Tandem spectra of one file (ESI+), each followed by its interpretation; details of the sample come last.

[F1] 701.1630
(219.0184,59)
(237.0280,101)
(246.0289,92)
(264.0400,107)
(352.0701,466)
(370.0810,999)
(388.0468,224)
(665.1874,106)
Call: Unassigned. It comes off at 2.4 min.

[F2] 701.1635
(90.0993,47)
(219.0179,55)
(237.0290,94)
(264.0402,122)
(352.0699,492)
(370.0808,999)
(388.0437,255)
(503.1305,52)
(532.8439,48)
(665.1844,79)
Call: Formula only (level 4): C27H30ClFN6O13, [M+H]+. It comes off at 2.4 min.
Fragment ions: 665.1844 C27H30FN6O13+ (HCl lost)

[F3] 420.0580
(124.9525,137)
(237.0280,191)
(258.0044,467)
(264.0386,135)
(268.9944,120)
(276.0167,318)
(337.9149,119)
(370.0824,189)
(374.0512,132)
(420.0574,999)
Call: No confident match or formula. It comes off at 2.4 min.

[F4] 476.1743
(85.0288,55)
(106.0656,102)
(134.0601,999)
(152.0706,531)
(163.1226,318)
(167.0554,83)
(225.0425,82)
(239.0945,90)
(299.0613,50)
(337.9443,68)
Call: Composition C18H31NNaO12+; not identified further. Another ion of the same compound would help confirm this. (p = 0.93). It comes off at 2.5 min.
Fragment ions: 85.0288 C4H5O2+; 106.0656 C7H8N+; 134.0601 C8H8NO+; 152.0706 C8H10NO2+; 167.0554 C5H11O6+; 299.0613 C9H15O11+ (C9H16NNaO lost)

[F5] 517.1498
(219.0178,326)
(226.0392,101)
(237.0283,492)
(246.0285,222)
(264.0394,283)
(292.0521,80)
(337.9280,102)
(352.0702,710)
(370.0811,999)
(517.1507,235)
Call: Unknown. It comes off at 2.5 min.

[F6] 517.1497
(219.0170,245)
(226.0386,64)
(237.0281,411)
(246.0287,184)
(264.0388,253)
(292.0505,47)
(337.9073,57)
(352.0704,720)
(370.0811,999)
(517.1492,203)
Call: Not annotated. It comes off at 2.6 min.

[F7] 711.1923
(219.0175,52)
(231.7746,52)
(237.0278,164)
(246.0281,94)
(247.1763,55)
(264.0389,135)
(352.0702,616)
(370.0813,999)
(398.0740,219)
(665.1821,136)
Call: No confident match or formula. It comes off at 2.6 min.

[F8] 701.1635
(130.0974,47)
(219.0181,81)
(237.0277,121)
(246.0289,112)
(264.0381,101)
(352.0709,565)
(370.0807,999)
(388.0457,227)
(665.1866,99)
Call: Ion C34H25ClF3N8O4+; neutral C34H24ClF3N8O4, RDBE 25; structure open. It comes off at 2.6 min.
Fragment ions: 130.0974 C5H12N3O+; 665.1866 C34H24F3N8O4+ (HCl lost)

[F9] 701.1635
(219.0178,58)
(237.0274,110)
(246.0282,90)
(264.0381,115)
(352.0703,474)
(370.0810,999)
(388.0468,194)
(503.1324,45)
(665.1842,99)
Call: Unknown. It comes off at 2.6 min.

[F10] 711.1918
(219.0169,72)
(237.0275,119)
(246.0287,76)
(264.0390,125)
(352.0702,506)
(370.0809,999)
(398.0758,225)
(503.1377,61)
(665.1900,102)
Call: Unassigned. It comes off at 2.6 min.

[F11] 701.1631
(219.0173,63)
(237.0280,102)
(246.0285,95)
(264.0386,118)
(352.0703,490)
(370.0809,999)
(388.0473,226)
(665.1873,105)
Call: No confident match or formula. It comes off at 2.6 min.

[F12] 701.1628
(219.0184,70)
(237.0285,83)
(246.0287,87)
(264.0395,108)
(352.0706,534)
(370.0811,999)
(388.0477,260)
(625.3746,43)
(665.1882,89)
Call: Best formula C27H30ClFN6O13 as [M+H]+; not identified further. It comes off at 2.7 min.
Fragment ions: 388.0477 C18H11FNO8+; 665.1882 C27H30FN6O13+ (HCl lost)

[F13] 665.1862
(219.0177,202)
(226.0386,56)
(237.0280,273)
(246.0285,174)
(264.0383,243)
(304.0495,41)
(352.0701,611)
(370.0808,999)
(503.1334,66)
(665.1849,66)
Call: Not annotated. It comes off at 2.7 min.

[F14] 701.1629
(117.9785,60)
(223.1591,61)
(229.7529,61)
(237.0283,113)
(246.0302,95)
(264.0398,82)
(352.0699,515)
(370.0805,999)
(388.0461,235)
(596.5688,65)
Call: Unassigned. It comes off at 2.7 min.

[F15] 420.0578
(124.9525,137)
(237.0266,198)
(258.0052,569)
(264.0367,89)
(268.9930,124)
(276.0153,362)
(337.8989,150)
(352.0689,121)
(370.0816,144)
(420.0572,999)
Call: No annotation. It comes off at 2.7 min.

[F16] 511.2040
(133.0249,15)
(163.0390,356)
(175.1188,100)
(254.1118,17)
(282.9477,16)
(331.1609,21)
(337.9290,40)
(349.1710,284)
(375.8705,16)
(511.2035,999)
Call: Likely formula C22H30N4O10 ([M+H]+, ion C22H31N4O10+). (p = 0.98). It comes off at 3.3 min.
Fragment ions: 133.0249 C3H5N2O4+; 163.0390 C9H7O3+; 175.1188 C6H15N4O2+; 511.2035 precursor
Structure candidates for C22H30N4O10 [M+H]+, most likely first: 0.13 N=C(N)NCCCC(NC(=O)C1(O)CC(O)C(O)C(OC(=O)C=Cc2ccc(O)c(O)c2)C1)C(=O)O (in silico); 0.05 N=C(N)NCCCC(NC(=O)C1(O)CC(O)C(OC(=O)C=Cc2ccc(O)c(O)c2)C(O)C1)C(=O)O (in silico); 0.82 none of these

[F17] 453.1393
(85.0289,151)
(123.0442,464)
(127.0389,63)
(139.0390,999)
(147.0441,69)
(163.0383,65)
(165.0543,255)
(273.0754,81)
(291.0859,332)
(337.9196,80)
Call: Likely formula C21H24O11 ([M+H]+, ion C21H25O11+). Class: Flavonoids. (p = 0.96). It comes off at 3.3 min.
Fragment ions: 85.0289 C4H5O2+; 123.0442 C7H7O2+; 127.0389 C6H7O3+; 139.0390 C7H7O3+; 147.0441 C9H7O2+; 165.0543 C9H9O3+; 273.0754 C15H13O5+ (C6H12O6 lost); 291.0859 C15H15O6+ (C6H10O5 lost)
Structure candidates for C21H24O11 [M+H]+, most likely first: 0.50 Catechin 7-O-glucopyranoside, OCC1OC(Oc2cc(O)c3c(c2)OC(c2ccc(O)c(O)c2)C(O)C3)C(O)C(O)C1O; 0.17 Catechin-5-O-glucoside, OCC1OC(Oc2cc(O)cc3c2CC(O)C(c2ccc(O)c(O)c2)O3)C(O)C(O)C1O; 0.07 Catechin 4'-O-glucopyranoside, OCC1OC(Oc2ccc(C3Oc4cc(O)cc(O)c4CC3O)cc2O)C(O)C(O)C1O; 0.05 Catechin 3'-glucoside, OCC1OC(Oc2cc(C3Oc4cc(O)cc(O)c4CC3O)ccc2O)C(O)C(O)C1O; 0.21 none of these

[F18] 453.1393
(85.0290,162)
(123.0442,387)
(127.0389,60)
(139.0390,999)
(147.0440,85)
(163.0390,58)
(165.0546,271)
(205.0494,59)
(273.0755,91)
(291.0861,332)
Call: Likely formula C21H24O11 ([M+H]+, ion C21H25O11+). Class: Flavonoids. (p = 0.97). It comes off at 3.3 min.
Fragment ions: 85.0290 C4H5O2+; 123.0442 C7H7O2+; 127.0389 C6H7O3+; 139.0390 C7H7O3+; 147.0440 C9H7O2+; 163.0390 C9H7O3+; 165.0546 C9H9O3+; 205.0494 C11H9O4+; 273.0755 C15H13O5+ (C6H12O6 lost); 291.0861 C15H15O6+ (C6H10O5 lost)
Structure candidates for C21H24O11 [M+H]+, most likely first: 0.50 Catechin 7-O-glucopyranoside, OCC1OC(Oc2cc(O)c3c(c2)OC(c2ccc(O)c(O)c2)C(O)C3)C(O)C(O)C1O; 0.17 Catechin-5-O-glucoside, OCC1OC(Oc2cc(O)cc3c2CC(O)C(c2ccc(O)c(O)c2)O3)C(O)C(O)C1O; 0.07 Catechin 4'-O-glucopyranoside, OCC1OC(Oc2ccc(C3Oc4cc(O)cc(O)c4CC3O)cc2O)C(O)C(O)C1O; 0.05 Catechin 3'-glucoside, OCC1OC(Oc2cc(C3Oc4cc(O)cc(O)c4CC3O)ccc2O)C(O)C(O)C1O; 0.21 none of these

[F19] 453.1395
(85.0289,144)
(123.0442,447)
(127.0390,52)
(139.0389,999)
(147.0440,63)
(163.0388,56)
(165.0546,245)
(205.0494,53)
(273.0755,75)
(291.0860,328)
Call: Likely formula C21H24O11 ([M+H]+, ion C21H25O11+). Class: Flavonoids. (p = 0.97). It comes off at 3.3 min.
Fragment ions: 85.0289 C4H5O2+; 123.0442 C7H7O2+; 127.0390 C6H7O3+; 139.0389 C7H7O3+; 147.0440 C9H7O2+; 163.0388 C9H7O3+; 165.0546 C9H9O3+; 205.0494 C11H9O4+; 273.0755 C15H13O5+ (C6H12O6 lost); 291.0860 C15H15O6+ (C6H10O5 lost)
Structure candidates for C21H24O11 [M+H]+, most likely first: 0.50 Catechin 7-O-glucopyranoside, OCC1OC(Oc2cc(O)c3c(c2)OC(c2ccc(O)c(O)c2)C(O)C3)C(O)C(O)C1O; 0.17 Catechin-5-O-glucoside, OCC1OC(Oc2cc(O)cc3c2CC(O)C(c2ccc(O)c(O)c2)O3)C(O)C(O)C1O; 0.07 Catechin 4'-O-glucopyranoside, OCC1OC(Oc2ccc(C3Oc4cc(O)cc(O)c4CC3O)cc2O)C(O)C(O)C1O; 0.05 Catechin 3'-glucoside, OCC1OC(Oc2cc(C3Oc4cc(O)cc(O)c4CC3O)ccc2O)C(O)C(O)C1O; 0.21 none of these

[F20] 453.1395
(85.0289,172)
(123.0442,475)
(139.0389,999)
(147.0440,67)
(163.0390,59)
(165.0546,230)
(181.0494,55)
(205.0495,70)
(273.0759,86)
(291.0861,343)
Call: Likely formula C21H24O11 ([M+H]+, ion C21H25O11+). Class: Flavonoids. (p = 0.97). It comes off at 3.3 min.
Fragment ions: 85.0289 C4H5O2+; 123.0442 C7H7O2+; 139.0389 C7H7O3+; 147.0440 C9H7O2+; 163.0390 C9H7O3+; 165.0546 C9H9O3+; 181.0494 C9H9O4+; 205.0495 C11H9O4+; 273.0759 C15H13O5+ (C6H12O6 lost); 291.0861 C15H15O6+ (C6H10O5 lost)
Structure candidates for C21H24O11 [M+H]+, most likely first: 0.50 Catechin 7-O-glucopyranoside, OCC1OC(Oc2cc(O)c3c(c2)OC(c2ccc(O)c(O)c2)C(O)C3)C(O)C(O)C1O; 0.17 Catechin-5-O-glucoside, OCC1OC(Oc2cc(O)cc3c2CC(O)C(c2ccc(O)c(O)c2)O3)C(O)C(O)C1O; 0.07 Catechin 4'-O-glucopyranoside, OCC1OC(Oc2ccc(C3Oc4cc(O)cc(O)c4CC3O)cc2O)C(O)C(O)C1O; 0.05 Catechin 3'-glucoside, OCC1OC(Oc2cc(C3Oc4cc(O)cc(O)c4CC3O)ccc2O)C(O)C(O)C1O; 0.21 none of these

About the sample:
Organism: Prunus africana
Acquired on: Orbitrap Fusion
Study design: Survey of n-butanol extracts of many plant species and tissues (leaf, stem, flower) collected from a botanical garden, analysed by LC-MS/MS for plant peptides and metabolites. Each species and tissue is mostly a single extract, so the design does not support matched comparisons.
Setting: botanical garden, adult live plants
Material: leaf
Project: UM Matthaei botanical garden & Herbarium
Keywords: Plant peptides
Accession: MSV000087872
